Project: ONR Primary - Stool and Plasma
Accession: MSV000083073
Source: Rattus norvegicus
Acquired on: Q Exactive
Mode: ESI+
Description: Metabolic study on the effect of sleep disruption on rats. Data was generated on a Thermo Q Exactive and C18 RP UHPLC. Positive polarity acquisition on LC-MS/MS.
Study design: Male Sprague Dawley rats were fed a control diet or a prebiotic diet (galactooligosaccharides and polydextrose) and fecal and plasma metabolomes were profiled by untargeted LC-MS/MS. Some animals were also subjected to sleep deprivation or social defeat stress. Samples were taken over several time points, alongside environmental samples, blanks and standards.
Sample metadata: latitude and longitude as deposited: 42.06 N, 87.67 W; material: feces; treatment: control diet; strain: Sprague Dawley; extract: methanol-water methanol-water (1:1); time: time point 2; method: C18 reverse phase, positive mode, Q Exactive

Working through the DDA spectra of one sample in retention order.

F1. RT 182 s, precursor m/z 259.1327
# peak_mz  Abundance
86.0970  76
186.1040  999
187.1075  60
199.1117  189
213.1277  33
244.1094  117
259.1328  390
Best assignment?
Composition C16H19O3+; not identified further. Estimated probability 0.99.

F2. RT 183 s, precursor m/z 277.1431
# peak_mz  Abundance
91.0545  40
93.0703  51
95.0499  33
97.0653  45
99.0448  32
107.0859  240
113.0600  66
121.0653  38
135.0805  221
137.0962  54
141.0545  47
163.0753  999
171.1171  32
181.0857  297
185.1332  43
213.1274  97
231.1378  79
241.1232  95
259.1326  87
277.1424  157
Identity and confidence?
Composition C16H21O4+; not identified further. Estimated probability 1.00.

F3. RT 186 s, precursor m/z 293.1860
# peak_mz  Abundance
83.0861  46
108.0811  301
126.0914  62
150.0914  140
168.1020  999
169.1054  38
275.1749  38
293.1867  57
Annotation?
Composition C16H25N2O3+; not identified further. Estimated probability 0.98.

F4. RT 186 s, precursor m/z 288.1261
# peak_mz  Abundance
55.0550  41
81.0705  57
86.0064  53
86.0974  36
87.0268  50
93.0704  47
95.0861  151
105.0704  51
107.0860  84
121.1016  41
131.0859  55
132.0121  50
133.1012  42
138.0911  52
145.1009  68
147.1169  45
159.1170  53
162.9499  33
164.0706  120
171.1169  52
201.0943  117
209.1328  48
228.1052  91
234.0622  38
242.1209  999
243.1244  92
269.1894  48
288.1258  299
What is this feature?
Composition C13H22NO4S+; not identified further. Likely class: Carboxylic acids and derivatives. Estimated probability 0.91.

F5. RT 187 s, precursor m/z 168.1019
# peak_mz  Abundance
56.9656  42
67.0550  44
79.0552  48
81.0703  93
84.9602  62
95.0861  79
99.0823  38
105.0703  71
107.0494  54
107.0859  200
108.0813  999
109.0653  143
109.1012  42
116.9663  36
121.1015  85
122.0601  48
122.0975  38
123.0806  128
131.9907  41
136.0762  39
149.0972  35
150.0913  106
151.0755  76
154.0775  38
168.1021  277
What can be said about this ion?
Composition C9H14NO2+; not identified further. Estimated probability 1.00.

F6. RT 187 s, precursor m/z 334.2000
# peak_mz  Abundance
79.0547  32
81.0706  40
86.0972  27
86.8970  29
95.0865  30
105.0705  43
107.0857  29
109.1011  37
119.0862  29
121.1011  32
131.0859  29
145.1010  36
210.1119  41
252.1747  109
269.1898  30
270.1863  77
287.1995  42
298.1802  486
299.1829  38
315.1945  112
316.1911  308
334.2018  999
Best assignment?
Ion C19H28NO4+, likely [M+H]+ of C19H27NO4; structure open. Estimated probability 0.78.
Chance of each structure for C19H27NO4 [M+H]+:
- Drotebanol, COc1ccc2c(c1OC)C13CCN(C)C(C2)C1(O)CCC(O)C3, p=31%
- none of these, p=69%

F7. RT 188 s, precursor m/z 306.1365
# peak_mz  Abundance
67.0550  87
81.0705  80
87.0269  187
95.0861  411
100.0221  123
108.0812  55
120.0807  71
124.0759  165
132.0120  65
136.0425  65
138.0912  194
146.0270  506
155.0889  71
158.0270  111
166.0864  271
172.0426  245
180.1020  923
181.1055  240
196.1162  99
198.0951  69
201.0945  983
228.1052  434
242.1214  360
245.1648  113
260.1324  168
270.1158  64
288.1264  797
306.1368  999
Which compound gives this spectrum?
Ion C13H24NO5S+, likely [M+H]+ of C13H23NO5S; structure open. Likely class: Carboxylic acids and derivatives. Estimated probability 0.95.

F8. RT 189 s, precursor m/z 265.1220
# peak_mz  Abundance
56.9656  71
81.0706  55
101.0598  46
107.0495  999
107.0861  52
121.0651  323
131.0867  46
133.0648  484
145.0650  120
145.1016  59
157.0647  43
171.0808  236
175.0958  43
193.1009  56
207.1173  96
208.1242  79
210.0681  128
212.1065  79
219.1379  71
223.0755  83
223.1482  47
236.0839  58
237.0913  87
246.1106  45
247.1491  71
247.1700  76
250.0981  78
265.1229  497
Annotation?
Composition C18H17O2+; not identified further. Estimated probability 1.00.

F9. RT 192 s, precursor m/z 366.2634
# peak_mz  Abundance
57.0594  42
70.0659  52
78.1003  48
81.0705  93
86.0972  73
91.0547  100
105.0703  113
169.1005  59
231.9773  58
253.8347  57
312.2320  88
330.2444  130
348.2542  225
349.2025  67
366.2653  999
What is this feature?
Composition C21H36NO4+; not identified further. Estimated probability 0.99.
Chance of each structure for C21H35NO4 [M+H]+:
- CCCCCC(C)(O)C=CC1CCCC(=O)N1CC=CCCCC(=O)O, p=10%
- CC12CC(=NO)C3C(CCC4CC(O)CCC43C)C1CCC2C(O)CO, p=4%
- none of these, p=86%

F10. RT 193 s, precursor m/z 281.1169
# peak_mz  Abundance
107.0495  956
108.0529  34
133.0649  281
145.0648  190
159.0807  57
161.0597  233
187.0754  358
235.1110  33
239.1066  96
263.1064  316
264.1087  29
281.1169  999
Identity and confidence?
Composition C18H17O3+; not identified further. Estimated probability 1.00.

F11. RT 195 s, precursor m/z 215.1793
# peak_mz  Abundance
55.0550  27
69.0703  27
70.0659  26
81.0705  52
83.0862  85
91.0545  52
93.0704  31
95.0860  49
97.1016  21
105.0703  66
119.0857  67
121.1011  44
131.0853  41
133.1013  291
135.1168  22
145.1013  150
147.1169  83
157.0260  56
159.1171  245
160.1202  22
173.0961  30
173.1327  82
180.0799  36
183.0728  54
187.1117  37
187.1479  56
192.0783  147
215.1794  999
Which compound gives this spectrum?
Composition C16H23+; not identified further. Estimated probability 1.00.

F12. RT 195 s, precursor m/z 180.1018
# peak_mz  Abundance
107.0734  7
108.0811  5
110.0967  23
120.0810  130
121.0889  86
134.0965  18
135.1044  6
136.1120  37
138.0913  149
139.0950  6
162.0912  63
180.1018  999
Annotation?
Composition C10H14NO2+; not identified further. Estimated probability 0.99.

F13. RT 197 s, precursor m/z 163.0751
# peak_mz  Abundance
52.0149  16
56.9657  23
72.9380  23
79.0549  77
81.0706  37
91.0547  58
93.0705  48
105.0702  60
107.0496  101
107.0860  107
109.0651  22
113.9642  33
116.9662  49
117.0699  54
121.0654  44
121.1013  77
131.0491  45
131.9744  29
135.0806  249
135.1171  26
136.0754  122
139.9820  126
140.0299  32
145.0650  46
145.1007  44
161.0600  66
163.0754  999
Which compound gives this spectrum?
Composition C10H11O2+; not identified further. Estimated probability 1.00.

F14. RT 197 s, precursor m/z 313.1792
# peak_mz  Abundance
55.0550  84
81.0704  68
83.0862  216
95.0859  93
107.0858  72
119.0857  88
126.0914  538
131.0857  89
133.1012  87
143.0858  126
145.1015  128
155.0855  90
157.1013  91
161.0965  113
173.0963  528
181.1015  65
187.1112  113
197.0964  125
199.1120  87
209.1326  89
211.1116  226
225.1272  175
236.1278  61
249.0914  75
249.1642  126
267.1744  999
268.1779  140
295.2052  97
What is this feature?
Composition C20H25O3+; not identified further. Estimated probability 1.00.

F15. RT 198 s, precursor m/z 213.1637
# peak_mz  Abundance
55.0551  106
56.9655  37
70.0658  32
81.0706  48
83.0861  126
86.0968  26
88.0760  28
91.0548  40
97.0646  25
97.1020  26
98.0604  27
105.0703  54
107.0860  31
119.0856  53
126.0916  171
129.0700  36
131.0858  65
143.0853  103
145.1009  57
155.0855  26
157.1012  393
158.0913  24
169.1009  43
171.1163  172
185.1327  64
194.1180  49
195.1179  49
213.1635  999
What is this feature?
Composition C16H21+; not identified further. Estimated probability 0.99.

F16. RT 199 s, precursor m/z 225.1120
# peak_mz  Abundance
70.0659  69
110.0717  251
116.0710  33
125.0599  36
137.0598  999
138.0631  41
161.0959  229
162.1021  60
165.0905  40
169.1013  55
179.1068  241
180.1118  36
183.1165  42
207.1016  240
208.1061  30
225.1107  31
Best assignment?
Ion C12H17O4+, likely [M+H]+ of C12H16O4; structure open. Estimated probability 0.99.

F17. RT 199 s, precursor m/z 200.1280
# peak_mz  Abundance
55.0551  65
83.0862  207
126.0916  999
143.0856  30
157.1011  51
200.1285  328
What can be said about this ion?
Ion C10H18NO3+, likely [M+H]+ of C10H17NO3; structure open. Estimated probability 0.95.

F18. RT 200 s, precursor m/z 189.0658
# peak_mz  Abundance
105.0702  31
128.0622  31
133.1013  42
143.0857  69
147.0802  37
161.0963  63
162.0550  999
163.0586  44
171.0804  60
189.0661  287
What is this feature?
Ion C10H9N2O2+, likely [M+H]+ of C10H8N2O2; structure open. Estimated probability 0.97.
Chance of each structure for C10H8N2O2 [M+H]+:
- 4-oxo-1H-quinoline-2-carboxamide, NC(=O)c1cc(=O)c2ccccc2[nH]1, p=9%
- 8-hydroxyquinoline-2-carboxamide, NC(=O)c1ccc2cccc(O)c2n1, p=7%
- none of these, p=84%

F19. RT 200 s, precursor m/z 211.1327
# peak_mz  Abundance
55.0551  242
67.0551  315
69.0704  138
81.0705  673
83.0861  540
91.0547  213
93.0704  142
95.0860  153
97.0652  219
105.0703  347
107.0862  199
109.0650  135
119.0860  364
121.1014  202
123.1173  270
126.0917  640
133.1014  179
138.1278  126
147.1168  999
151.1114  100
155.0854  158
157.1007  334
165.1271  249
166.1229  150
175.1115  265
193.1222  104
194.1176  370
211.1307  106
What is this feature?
Composition C12H19O3+; not identified further. Estimated probability 1.00.

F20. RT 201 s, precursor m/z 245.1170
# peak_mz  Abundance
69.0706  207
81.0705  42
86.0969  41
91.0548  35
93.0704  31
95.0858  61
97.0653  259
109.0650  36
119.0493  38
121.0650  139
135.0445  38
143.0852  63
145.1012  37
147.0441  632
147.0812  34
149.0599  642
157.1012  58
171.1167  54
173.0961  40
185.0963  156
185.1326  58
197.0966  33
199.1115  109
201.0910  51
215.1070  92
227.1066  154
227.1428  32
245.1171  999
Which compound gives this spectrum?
Composition C15H17O3+; not identified further. Estimated probability 0.99.

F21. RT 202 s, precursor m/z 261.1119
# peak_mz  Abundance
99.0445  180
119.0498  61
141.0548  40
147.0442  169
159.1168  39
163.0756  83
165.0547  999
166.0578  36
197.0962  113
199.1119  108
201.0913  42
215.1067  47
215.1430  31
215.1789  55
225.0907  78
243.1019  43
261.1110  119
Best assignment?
Composition C15H17O4+; not identified further. Estimated probability 1.00.

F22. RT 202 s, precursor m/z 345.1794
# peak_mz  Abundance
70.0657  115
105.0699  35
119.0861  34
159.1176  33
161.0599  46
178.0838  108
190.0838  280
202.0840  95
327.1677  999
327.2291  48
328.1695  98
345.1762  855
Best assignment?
No confident match or formula.
